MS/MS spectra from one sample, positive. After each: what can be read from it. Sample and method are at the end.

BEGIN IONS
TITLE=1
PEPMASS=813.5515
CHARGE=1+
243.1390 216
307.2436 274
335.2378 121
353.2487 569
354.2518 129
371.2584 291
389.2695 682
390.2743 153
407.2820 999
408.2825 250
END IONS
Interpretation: Composition C48H77O10+; not identified further. RT = 3.7 min.
Annotated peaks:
243.1390 C16H19O2+
307.2436 C23H31+
335.2378 C24H31O+
353.2487 C24H33O2+
371.2584 C24H35O3+
389.2695 C24H37O4+
407.2820 C24H39O5+

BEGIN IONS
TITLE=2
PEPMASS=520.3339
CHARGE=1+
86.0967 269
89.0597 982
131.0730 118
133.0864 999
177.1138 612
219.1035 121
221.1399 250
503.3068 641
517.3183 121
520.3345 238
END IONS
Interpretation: Composition C22H50NO12+; not identified further. RT = 2.8 min.
Annotated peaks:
89.0597 C4H9O2+
133.0864 C6H13O3+
221.1399 C10H21O5+
503.3068 C22H47O12+
520.3345 C22H50NO12+ (precursor)

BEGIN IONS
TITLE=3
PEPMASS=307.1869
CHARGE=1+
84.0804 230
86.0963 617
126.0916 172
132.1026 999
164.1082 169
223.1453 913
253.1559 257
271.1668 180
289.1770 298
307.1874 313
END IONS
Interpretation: Ion C13H27N2O6+, likely [M+H]+ of C13H26N2O6; structure open. RT = 0.5 min.
Ranked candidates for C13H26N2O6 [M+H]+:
0.15 CC(=O)NCCCCCNCC(=O)C(O)C(O)C(O)CO (in silico)
0.04 CC(=O)NCCCCCNC(C=O)C(O)C(O)C(O)CO (in silico)
0.81 something else
Annotated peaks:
84.0804 C5H10N+
86.0963 C5H12N+
126.0916 C7H12NO+
132.1026 C6H14NO2+
164.1082 C10H14NO+
223.1453 C12H19N2O2+
253.1559 C13H21N2O3+
271.1668 C13H23N2O4+
289.1770 C13H25N2O5+
307.1874 C13H27N2O6+ (precursor)

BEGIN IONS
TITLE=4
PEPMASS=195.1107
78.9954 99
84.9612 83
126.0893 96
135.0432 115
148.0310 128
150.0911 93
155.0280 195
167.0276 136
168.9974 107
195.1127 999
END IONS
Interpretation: Not annotated. RT = 1.6 min

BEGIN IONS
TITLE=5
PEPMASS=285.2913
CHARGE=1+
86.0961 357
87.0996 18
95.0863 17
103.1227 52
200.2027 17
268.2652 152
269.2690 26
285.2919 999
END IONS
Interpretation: Ion C17H37N2O+, likely [M+H]+ of C17H36N2O; structure open. RT = 3.9 min.
Ranked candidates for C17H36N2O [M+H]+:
0.09 N-(5-aminopentyl)dodecanamide, CCCCCCCCCCCC(=O)NCCCCCN (in silico)
0.05 7-amino-N-decylheptanamide, CCCCCCCCCCNC(=O)CCCCCCN
0.03 N-(6-aminohexyl)undecanamide, CCCCCCCCCCC(=O)NCCCCCCN
0.83 something else
Annotated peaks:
86.0961 C5H12N+
95.0863 C7H11+
103.1227 C5H15N2+
268.2652 C17H34NO+
285.2919 C17H37N2O+ (precursor)

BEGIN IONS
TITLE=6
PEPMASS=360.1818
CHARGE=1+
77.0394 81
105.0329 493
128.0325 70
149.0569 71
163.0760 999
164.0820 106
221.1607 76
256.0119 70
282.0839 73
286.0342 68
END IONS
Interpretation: Composition C20H26NO5+; not identified further. RT = 2.1 min.
Annotated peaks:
77.0394 C6H5+
105.0329 C7H5O+
163.0760 C10H11O2+

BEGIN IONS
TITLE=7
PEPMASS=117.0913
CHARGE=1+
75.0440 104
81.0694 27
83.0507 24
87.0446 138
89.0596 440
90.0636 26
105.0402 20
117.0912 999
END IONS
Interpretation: Ion C6H13O2+, likely [M+H]+ of C6H12O2; structure open. RT = 3.2 min.
Ranked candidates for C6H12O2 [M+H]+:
0.37 hexanoate, CCCCCC(=O)O
0.07 4-Methylvaleric acid, CC(C)CCC(=O)O
0.04 2-Methylvaleric Acid, CCCC(C)C(=O)O
0.03 2,2-dimethylbutyric acid, CCC(C)(C)C(=O)O
0.03 2-ethylbutyric acid, CCC(CC)C(=O)O
0.46 something else
Annotated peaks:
75.0440 C3H7O2+
81.0694 C6H9+
87.0446 C4H7O2+
89.0596 C4H9O2+
117.0912 C6H13O2+ (precursor)

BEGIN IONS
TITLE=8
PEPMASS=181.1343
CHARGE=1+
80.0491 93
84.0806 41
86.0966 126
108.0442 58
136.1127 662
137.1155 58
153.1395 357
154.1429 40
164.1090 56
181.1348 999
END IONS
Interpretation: Composition C10H17N2O+; not identified further. RT = 2.7 min.
Annotated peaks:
80.0491 C5H6N+
84.0806 C5H10N+
86.0966 C5H12N+
108.0442 C6H6NO+
136.1127 C9H14N+
153.1395 C9H17N2+
181.1348 C10H17N2O+ (precursor)

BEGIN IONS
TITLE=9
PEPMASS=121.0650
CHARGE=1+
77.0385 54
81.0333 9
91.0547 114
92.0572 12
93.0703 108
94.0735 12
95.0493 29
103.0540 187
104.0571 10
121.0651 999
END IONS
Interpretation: Composition C8H9O+; not identified further. RT = 0.5 min.
Annotated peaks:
77.0385 C6H5+
81.0333 C5H5O+
91.0547 C7H7+
93.0703 C7H9+
95.0493 C6H7O+
103.0540 C8H7+
121.0651 C8H9O+ (precursor)

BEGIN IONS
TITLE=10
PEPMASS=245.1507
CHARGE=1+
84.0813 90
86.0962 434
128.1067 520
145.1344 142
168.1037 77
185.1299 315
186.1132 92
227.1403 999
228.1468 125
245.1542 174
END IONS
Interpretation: Ion C11H21N2O4+, likely [M+H]+ of C11H20N2O4; structure open. RT = 2.6 min.
Ranked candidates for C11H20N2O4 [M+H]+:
0.22 CC(=O)NCCCCCNC(=O)CCC(=O)O (in silico)
0.78 something else
Annotated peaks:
84.0813 C5H10N+
86.0962 C5H12N+
128.1067 C7H14NO+
145.1344 C7H17N2O+
185.1299 C9H17N2O2+
186.1132 C9H16NO3+
227.1403 C11H19N2O3+

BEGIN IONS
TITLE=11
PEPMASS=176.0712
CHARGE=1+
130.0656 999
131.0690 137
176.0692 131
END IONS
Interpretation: Ion C10H10NO2+, likely [M+H]+ of C10H9NO2; structure open. RT = 3.1 min.
Annotated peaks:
130.0656 C9H8N+
176.0692 C10H10NO2+ (precursor)

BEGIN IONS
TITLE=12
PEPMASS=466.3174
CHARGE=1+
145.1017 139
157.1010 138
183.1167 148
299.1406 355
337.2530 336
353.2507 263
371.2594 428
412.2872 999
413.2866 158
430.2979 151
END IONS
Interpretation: Composition C26H44NO6+; not identified further. RT = 3.2 min.
Annotated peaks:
145.1017 C11H13+
157.1010 C12H13+
183.1167 C14H15+
337.2530 C24H33O+
371.2594 C24H35O3+
412.2872 C26H38NO3+
430.2979 C26H40NO4+

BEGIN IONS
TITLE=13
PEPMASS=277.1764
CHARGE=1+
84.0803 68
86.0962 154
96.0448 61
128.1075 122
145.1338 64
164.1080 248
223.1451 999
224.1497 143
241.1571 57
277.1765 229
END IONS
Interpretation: Ion C12H25N2O5+, likely [M+H]+ of C12H24N2O5; structure open. Likely class: Organooxygen compounds. RT = 0.5 min.
Ranked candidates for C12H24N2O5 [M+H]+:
0.15 CC(=O)NCCCCCNCC(=O)C(O)C(O)CO (in silico)
0.05 CC(=O)NCCCCCNCC1(O)OCC(O)C1O (in silico)
0.80 something else
Annotated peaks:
84.0803 C5H10N+
86.0962 C5H12N+
96.0448 C5H6NO+
128.1075 C7H14NO+
145.1338 C7H17N2O+
164.1080 C10H14NO+
223.1451 C12H19N2O2+
277.1765 C12H25N2O5+ (precursor)

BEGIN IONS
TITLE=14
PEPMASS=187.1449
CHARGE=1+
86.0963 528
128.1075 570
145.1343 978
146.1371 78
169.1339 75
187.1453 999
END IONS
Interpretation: Composition C9H19N2O2+; not identified further. RT = 2.5 min.
Annotated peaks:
86.0963 C5H12N+
128.1075 C7H14NO+
145.1343 C7H17N2O+
169.1339 C9H17N2O+
187.1453 C9H19N2O2+ (precursor)

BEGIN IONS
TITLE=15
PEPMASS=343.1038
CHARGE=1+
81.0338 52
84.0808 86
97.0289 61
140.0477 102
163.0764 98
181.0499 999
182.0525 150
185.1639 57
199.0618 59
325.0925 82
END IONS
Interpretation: Composition C15H19O9+; not identified further. RT = 2.9 min.
Annotated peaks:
81.0338 C5H5O+
97.0289 C5H5O2+
140.0477 C7H8O3+•
163.0764 C10H11O2+
181.0499 C9H9O4+
325.0925 C15H17O8+

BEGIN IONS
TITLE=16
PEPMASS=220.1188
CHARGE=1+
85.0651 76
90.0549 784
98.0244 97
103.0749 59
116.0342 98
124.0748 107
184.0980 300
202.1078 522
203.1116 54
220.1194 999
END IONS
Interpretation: Neutral formula C9H17NO5 ([M+H]+); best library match pantothenic acid, SMILES N(CCC(=O)O)C(=O)C(O)C(C)(C)CO. RT = 2.4 min.
Annotated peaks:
85.0651 C5H9O+
90.0549 C3H8NO2+
98.0244 C4H4NO2+
103.0749 C5H11O2+
116.0342 C4H6NO3+
184.0980 C9H14NO3+
202.1078 C9H16NO4+
220.1194 C9H18NO5+ (precursor)

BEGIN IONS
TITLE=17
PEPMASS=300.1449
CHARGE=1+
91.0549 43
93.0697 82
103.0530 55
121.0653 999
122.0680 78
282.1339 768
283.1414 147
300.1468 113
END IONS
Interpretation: Ion C14H22NO6+, likely [M+H]+ of C14H21NO6; structure open. RT = 0.6 min.
Ranked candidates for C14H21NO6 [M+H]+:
0.06 Oc1ccc(CCNCC2(O)OCC(O)C(O)C2O)cc1 (in silico)
0.05 OCC1OC(O)(CNCCc2ccc(O)cc2)C(O)C1O (in silico)
0.89 something else
Annotated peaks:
91.0549 C7H7+
93.0697 C7H9+
121.0653 C8H9O+
282.1339 C14H20NO5+
283.1414 C14H21NO5+•
300.1468 C14H22NO6+ (precursor)

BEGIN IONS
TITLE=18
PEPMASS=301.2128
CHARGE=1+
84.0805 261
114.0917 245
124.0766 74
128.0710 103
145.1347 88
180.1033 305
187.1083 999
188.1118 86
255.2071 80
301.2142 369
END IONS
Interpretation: Composition C15H29N2O4+; not identified further. Likely class: Carboxylic acids and derivatives. RT = 2.8 min.
Annotated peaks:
84.0805 C5H10N+
114.0917 C6H12NO+
124.0766 C7H10NO+
128.0710 C6H10NO2+
145.1347 C7H17N2O+
187.1083 C8H15N2O3+
255.2071 C14H27N2O2+
301.2142 C15H29N2O4+ (precursor)

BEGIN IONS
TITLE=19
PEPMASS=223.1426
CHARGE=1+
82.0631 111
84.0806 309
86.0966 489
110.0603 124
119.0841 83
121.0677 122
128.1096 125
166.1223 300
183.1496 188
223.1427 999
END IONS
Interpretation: Ion C10H20N2NaO2+, likely [M+Na]+ of C10H20N2O2; structure open. This ion alone may not settle the call. RT = 2.7 min.
Annotated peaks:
82.0631 C3H9NNa+
84.0806 C5H10N+
86.0966 C5H12N+
110.0603 C6H8NO+
166.1223 C10H16NO+
183.1496 C10H19N2O+
223.1427 C10H20N2NaO2+ (precursor)

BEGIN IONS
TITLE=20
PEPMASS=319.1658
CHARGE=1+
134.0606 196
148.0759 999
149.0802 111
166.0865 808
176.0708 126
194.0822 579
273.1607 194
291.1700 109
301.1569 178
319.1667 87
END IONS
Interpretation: Ion C17H23N2O4+, likely [M+H]+ of C17H22N2O4; structure open. RT = 3.0 min.
Annotated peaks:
134.0606 C8H8NO+
148.0759 C9H10NO+
166.0865 C9H12NO2+
176.0708 C10H10NO2+
194.0822 C10H12NO3+
273.1607 C16H21N2O2+
291.1700 C16H23N2O3+
301.1569 C17H21N2O3+
319.1667 C17H23N2O4+ (precursor)

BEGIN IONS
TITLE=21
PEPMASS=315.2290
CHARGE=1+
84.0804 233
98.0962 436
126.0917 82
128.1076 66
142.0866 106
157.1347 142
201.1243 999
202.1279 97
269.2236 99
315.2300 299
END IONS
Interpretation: Tentative composition C16H31N2O4+. RT = 2.9 min.
Annotated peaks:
84.0804 C5H10N+
98.0962 C6H12N+
126.0917 C7H12NO+
128.1076 C7H14NO+
142.0866 C7H12NO2+
157.1347 C8H17N2O+
201.1243 C9H17N2O3+
269.2236 C15H29N2O2+
315.2300 C16H31N2O4+ (precursor)

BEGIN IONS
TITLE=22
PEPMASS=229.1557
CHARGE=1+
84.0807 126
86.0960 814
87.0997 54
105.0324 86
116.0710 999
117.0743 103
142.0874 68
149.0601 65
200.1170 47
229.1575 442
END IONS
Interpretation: Ion C11H21N2O3+, likely [M+H]+ of C11H20N2O3; structure open. Likely class: Carboxylic acids and derivatives. RT = 2.6 min.
Ranked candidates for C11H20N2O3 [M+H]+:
0.17 H-Ile-Pro-OH, CCC(C)C(N)C(=O)N1CCCC1C(=O)O
0.14 Leucylproline, CC(C)CC(N)C(=O)N1CCCC1C(=O)O
0.69 something else
Annotated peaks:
84.0807 C5H10N+
86.0960 C5H12N+
116.0710 C5H10NO2+
142.0874 C7H12NO2+
229.1575 C11H21N2O3+ (precursor)

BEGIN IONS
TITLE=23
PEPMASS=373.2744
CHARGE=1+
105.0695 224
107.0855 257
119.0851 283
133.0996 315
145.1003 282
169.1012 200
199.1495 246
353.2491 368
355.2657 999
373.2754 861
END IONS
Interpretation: Composition C24H37O3+; not identified further. RT = 3.3 min.
Annotated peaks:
105.0695 C8H9+
107.0855 C8H11+
119.0851 C9H11+
169.1012 C13H13+
199.1495 C15H19+
355.2657 C24H35O2+
373.2754 C24H37O3+ (precursor)

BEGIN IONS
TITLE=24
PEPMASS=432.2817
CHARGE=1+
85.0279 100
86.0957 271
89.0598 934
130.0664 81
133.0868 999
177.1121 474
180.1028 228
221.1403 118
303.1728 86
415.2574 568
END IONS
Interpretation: Composition C18H42NO10+; not identified further. Likely class: Organooxygen compounds. RT = 2.8 min.
Annotated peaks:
85.0279 C4H5O2+
89.0598 C4H9O2+
133.0868 C6H13O3+
177.1121 C8H17O4+
180.1028 C10H14NO2+

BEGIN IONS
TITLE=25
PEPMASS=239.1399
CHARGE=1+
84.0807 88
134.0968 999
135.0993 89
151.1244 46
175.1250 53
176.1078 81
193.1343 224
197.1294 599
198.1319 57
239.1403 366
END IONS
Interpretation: Ion C12H19N2O3+, likely [M+H]+ of C12H18N2O3; structure open. RT = 2.7 min.
Ranked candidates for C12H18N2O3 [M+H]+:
0.13 CC(=O)NC(CCCCn1cccc1)C(=O)O (in silico)
0.06 CC(=O)c1cccn1CCCCC(N)C(=O)O (in silico)
0.81 something else
Annotated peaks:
84.0807 C5H10N+
134.0968 C9H12N+
176.1078 C11H14NO+
193.1343 C11H17N2O+
197.1294 C10H17N2O2+
239.1403 C12H19N2O3+ (precursor)

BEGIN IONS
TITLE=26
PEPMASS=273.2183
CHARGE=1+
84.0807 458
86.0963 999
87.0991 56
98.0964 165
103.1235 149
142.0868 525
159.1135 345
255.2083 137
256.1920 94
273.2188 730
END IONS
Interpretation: Ion C14H29N2O3+, likely [M+H]+ of C14H28N2O3; structure open. RT = 2.6 min.
Annotated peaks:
84.0807 C5H10N+
86.0963 C5H12N+
98.0964 C6H12N+
103.1235 C5H15N2+
142.0868 C7H12NO2+
159.1135 C7H15N2O2+
255.2083 C14H27N2O2+
256.1920 C14H26NO3+
273.2188 C14H29N2O3+ (precursor)

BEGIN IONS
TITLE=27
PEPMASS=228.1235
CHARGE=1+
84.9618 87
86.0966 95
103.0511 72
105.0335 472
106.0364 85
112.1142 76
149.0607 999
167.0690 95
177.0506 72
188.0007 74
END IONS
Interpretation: Composition C11H18NO4+; not identified further. RT = 0.9 min.
Annotated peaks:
86.0966 C5H12N+
105.0335 C7H5O+
149.0607 C9H9O2+

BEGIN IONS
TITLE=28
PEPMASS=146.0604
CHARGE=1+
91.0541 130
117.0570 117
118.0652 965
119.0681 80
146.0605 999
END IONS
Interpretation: Composition C9H8NO+; not identified further. RT = 3.0 min.
Annotated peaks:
91.0541 C7H7+
117.0570 C8H7N+•
118.0652 C8H8N+
146.0605 C9H8NO+ (precursor)

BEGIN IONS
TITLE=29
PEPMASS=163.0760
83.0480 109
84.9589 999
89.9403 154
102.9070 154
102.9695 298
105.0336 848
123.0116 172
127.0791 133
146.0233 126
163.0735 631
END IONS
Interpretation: Unknown. RT = 1.8 min

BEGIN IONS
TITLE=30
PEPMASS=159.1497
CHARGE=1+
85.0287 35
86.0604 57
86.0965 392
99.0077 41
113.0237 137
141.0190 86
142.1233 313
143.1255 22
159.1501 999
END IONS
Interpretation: C3:0 Cadaverine, CCC(=O)NCCCCCN; C8H18N2O, [M+H]+. No standard was run. RT = 0.5 min.
Ranked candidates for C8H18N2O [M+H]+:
0.94 C3:0 Cadaverine, CCC(=O)NCCCCCN
0.06 something else
Annotated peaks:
86.0604 C4H8NO+
86.0965 C5H12N+
142.1233 C8H16NO+
159.1501 C8H19N2O+ (precursor)

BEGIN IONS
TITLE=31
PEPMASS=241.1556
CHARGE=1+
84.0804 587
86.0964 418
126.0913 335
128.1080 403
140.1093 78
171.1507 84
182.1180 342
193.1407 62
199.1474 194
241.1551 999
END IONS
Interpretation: Composition C12H21N2O3+; not identified further. RT = 2.6 min.
Annotated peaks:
84.0804 C5H10N+
86.0964 C5H12N+
126.0913 C7H12NO+
128.1080 C7H14NO+
171.1507 C9H19N2O+
182.1180 C10H16NO2+
241.1551 C12H21N2O3+ (precursor)

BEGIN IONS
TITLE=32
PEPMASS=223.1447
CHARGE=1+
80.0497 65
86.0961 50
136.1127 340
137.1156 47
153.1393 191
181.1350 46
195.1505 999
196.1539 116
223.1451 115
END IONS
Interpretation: Composition C12H19N2O2+; not identified further. RT = 3.0 min.
Annotated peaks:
80.0497 C5H6N+
86.0961 C5H12N+
136.1127 C9H14N+
153.1393 C9H17N2+
181.1350 C10H17N2O+
195.1505 C11H19N2O+
223.1451 C12H19N2O2+ (precursor)

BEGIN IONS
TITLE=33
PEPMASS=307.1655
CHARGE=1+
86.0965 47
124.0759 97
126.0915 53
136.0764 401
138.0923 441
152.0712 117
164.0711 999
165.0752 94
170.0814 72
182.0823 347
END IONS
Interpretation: Composition C16H23N2O4+; not identified further. RT = 2.9 min.
Annotated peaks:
86.0965 C5H12N+
124.0759 C7H10NO+
126.0915 C7H12NO+
136.0764 C8H10NO+
138.0923 C8H12NO+
152.0712 C8H10NO2+
164.0711 C9H10NO2+
170.0814 C8H12NO3+
182.0823 C9H12NO3+

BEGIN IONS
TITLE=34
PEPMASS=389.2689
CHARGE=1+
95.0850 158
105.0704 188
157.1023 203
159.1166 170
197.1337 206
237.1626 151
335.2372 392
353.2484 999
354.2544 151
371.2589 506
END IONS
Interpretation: Composition C24H37O4+; not identified further. Likely class: Steroids and steroid derivatives. RT = 3.3 min.
Annotated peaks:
95.0850 C7H11+
105.0704 C8H9+
157.1023 C12H13+
159.1166 C12H15+
197.1337 C15H17+
335.2372 C24H31O+
353.2484 C24H33O2+
371.2589 C24H35O3+

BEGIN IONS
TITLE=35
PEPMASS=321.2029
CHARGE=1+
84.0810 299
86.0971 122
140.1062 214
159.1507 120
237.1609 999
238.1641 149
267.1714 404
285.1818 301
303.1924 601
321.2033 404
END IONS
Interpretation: Ion C14H29N2O6+, likely [M+H]+ of C14H28N2O6; structure open. RT = 0.7 min.
Ranked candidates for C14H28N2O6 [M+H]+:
0.16 CCC(=O)NCCCCCNCC(=O)C(O)C(O)C(O)CO (in silico)
0.05 CNC(CCCCNCC(=O)C(O)C(O)C(O)CO)C(C)=O
0.79 something else
Annotated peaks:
84.0810 C5H10N+
86.0971 C5H12N+
237.1609 C13H21N2O2+
267.1714 C14H23N2O3+
285.1818 C14H25N2O4+
303.1924 C14H27N2O5+
321.2033 C14H29N2O6+ (precursor)

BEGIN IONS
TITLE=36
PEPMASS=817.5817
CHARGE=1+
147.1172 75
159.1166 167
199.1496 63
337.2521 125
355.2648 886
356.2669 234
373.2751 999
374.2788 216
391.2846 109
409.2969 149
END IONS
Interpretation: Tentative composition C48H81O10+. RT = 3.8 min.
Ranked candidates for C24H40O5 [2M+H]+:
0.30 cholic acid, CC(CCC(=O)O)C1CCC2C3C(O)CC4CC(O)CCC4(C)C3CC(O)C12C
0.70 something else
Annotated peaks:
147.1172 C11H15+
159.1166 C12H15+
199.1496 C15H19+
337.2521 C24H33O+
355.2648 C24H35O2+
373.2751 C24H37O3+
391.2846 C24H39O4+
409.2969 C24H41O5+

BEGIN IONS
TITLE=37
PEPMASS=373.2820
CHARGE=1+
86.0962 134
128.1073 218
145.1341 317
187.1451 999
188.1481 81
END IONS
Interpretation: Composition C18H37N4O4+; not identified further. RT = 2.6 min.
Annotated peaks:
86.0962 C5H12N+
128.1073 C7H14NO+
145.1341 C7H17N2O+
187.1451 C9H19N2O2+

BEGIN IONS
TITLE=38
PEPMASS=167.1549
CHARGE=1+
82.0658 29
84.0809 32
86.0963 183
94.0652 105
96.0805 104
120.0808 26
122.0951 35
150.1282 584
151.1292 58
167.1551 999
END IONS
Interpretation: Composition C10H19N2+; not identified further. RT = 2.8 min.
Annotated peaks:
82.0658 C5H8N+
84.0809 C5H10N+
86.0963 C5H12N+
94.0652 C6H8N+
96.0805 C6H10N+
150.1282 C10H16N+
167.1551 C10H19N2+ (precursor)

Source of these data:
Organism: Homo sapiens
Acquired on: maXis
Preparation in this study: Stool extracted with 90% ethanol, diluted 2x, injected in 50% methanol; C18 reversed-phase UHPLC, Bruker maXis Impact QTOF, positive mode LC-MS/MS.
Cesarean delivery: No
Treatment: antibiotic use: Never
Extract: 90% ethanol
Clinical group: rotavirus vaccine responder
Material: stool
Title: CMI - UVA Fecal Metabolomics Rotavirus Dataset
